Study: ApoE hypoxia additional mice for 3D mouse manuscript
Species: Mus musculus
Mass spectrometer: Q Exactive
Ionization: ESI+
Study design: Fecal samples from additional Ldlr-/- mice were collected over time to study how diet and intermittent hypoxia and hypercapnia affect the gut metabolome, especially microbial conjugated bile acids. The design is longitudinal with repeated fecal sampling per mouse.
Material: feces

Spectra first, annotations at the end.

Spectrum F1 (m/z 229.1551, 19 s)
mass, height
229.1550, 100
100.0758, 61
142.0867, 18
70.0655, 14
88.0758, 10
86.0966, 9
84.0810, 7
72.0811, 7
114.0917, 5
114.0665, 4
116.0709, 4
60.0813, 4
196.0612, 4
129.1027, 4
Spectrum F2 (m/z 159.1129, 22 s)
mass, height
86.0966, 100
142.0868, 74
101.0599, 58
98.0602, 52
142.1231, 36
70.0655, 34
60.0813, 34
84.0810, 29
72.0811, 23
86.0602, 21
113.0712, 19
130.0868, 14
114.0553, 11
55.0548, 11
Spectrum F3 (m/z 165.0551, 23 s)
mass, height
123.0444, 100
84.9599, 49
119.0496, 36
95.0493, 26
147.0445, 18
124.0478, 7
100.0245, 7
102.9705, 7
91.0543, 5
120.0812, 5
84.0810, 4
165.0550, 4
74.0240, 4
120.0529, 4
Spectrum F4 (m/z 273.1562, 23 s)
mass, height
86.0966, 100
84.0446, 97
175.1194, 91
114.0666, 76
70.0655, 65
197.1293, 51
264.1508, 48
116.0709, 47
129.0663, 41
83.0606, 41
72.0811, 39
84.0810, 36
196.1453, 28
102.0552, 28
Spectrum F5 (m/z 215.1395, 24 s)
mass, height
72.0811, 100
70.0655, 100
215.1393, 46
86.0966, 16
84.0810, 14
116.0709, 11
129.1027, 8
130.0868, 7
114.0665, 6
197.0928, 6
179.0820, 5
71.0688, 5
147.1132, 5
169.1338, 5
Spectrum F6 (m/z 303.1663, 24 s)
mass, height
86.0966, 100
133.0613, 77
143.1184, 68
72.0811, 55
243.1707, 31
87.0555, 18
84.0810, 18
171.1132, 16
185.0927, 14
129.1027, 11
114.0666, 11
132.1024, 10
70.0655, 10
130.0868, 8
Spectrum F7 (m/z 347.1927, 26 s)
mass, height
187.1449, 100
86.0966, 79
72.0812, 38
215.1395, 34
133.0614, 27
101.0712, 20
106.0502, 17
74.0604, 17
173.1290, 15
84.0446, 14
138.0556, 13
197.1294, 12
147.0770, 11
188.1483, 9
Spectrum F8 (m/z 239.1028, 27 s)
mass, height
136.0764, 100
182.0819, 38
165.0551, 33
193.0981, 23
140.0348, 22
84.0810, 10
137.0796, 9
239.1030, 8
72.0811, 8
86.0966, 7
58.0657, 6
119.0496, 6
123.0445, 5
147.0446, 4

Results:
F1 (229.1551): Composition C11H21N2O3+; not identified further.
Annotated peaks: 60.0813: C3H10N+ | 70.0655: C4H8N+ | 72.0811: C4H10N+ | 84.0810: C5H10N+ | 86.0966: C5H12N+ | 88.0758: C4H10NO+ | 100.0758: C5H10NO+ | 114.0917: C6H12NO+ | 116.0709: C5H10NO2+ | 129.1027: C6H13N2O+ | 142.0867: C7H12NO2+ loss of C4H9NO | 229.1550: C11H21N2O3+ (precursor)
F2 (159.1129): C7H15N2O2+; most likely C7H14N2O2 as [M+H]+. No structure assigned.
Annotated peaks: 55.0548: C4H7+ | 60.0813: C3H10N+ loss of C4H5NO2 | 70.0655: C4H8N+ loss of C3H7NO2 | 72.0811: C4H10N+ loss of C3H5NO2 | 84.0810: C5H10N+ loss of C2H5NO2 | 86.0602: C4H8NO+ loss of C3H7NO | 86.0966: C5H12N+ loss of C2H3NO2 | 98.0602: C5H8NO+ loss of C2H7NO | 101.0599: C5H9O2+ loss of C2H6N2 | 113.0712: C5H9N2O+ loss of C2H6O | 114.0553: C5H8NO2+ loss of C2H7N | 130.0868: C6H12NO2+ loss of CH3N | 142.0868: C7H12NO2+ loss of NH3
F3 (165.0551): Composition C9H9O3+; not identified further.
Annotated peaks: 91.0543: C7H7+ loss of C2H2O3 | 95.0493: C6H7O+ loss of C3H2O2 | 119.0496: C8H7O+ loss of CH2O2 | 123.0444: C7H7O2+ loss of C2H2O | 147.0445: C9H7O2+ loss of H2O | 165.0550: C9H9O3+ (precursor)
F4 (273.1562): Ion formula probably C11H21N4O4+.
Annotated peaks: 70.0655: C4H8N+ | 72.0811: C4H10N+ | 83.0606: C4H7N2+ | 84.0446: C4H6NO+ | 84.0810: C5H10N+ | 86.0966: C5H12N+ | 102.0552: C4H8NO2+ | 114.0666: C4H8N3O+ | 116.0709: C5H10NO2+ | 129.0663: C5H9N2O2+ | 175.1194: C6H15N4O2+ loss of C5H6O2 | 196.1453: C10H18N3O+ loss of CH3NO3 | 197.1293: C10H17N2O2+ loss of CH4N2O2
F5 (215.1395): Composition C10H19N2O3+; not identified further. Class: Carboxylic acids and derivatives.
Annotated peaks: 70.0655: C4H8N+ | 72.0811: C4H10N+ | 84.0810: C5H10N+ | 86.0966: C5H12N+ | 116.0709: C5H10NO2+ loss of C5H9NO | 129.1027: C6H13N2O+ loss of C4H6O2 | 130.0868: C6H12NO2+ loss of C4H7NO | 147.1132: C6H15N2O2+ loss of C4H4O | 169.1338: C9H17N2O+ loss of CH2O2 | 215.1393: C10H19N2O3+ (precursor)
F6 (303.1663): C12H23N4O5+; most likely C12H22N4O5 as [M+H]+. No structure assigned. Class: Polypeptides.
Annotated peaks: 70.0655: C4H8N+ | 72.0811: C4H10N+ | 84.0810: C5H10N+ | 86.0966: C5H12N+ | 87.0555: C3H7N2O+ | 114.0666: C4H8N3O+ | 129.1027: C6H13N2O+ | 130.0868: C6H12NO2+ | 132.1024: C6H14NO2+ | 133.0613: C4H9N2O3+ | 143.1184: C7H15N2O+ | 171.1132: C8H15N2O2+ | 185.0927: C8H13N2O3+
F7 (347.1927): C14H27N4O6+; most likely C14H26N4O6 as [M+H]+. No structure assigned.
Annotated peaks: 72.0812: C4H10N+ | 74.0604: C3H8NO+ | 84.0446: C4H6NO+ | 86.0966: C5H12N+ | 101.0712: C4H9N2O+ | 106.0502: C3H8NO3+ | 133.0614: C4H9N2O3+ | 138.0556: C7H8NO2+ | 147.0770: C5H11N2O3+ | 173.1290: C8H17N2O2+ | 187.1449: C9H19N2O2+ | 197.1294: C10H17N2O2+ | 215.1395: C10H19N2O3+
F8 (239.1028): Tentative: Gly-Tyr (C11H14N2O4, [M+H]+), c1(CC(NC(=O)CN)C(=O)O)ccc(O)cc1, or a close isomer. Compound class: Organic acids and derivatives / Carboxylic acids and derivatives.
Annotated peaks: 72.0811: C4H10N+ | 84.0810: C5H10N+ | 86.0966: C5H12N+ | 119.0496: C8H7O+ | 123.0445: C7H7O2+ | 136.0764: C8H10NO+ | 140.0348: C6H6NO3+ loss of C5H9NO | 147.0446: C9H7O2+ loss of C2H8N2O2 | 165.0551: C9H9O3+ loss of C2H6N2O | 182.0819: C9H12NO3+ loss of C2H3NO | 193.0981: C10H13N2O2+ loss of CH2O2 | 239.1030: C11H15N2O4+ (precursor)
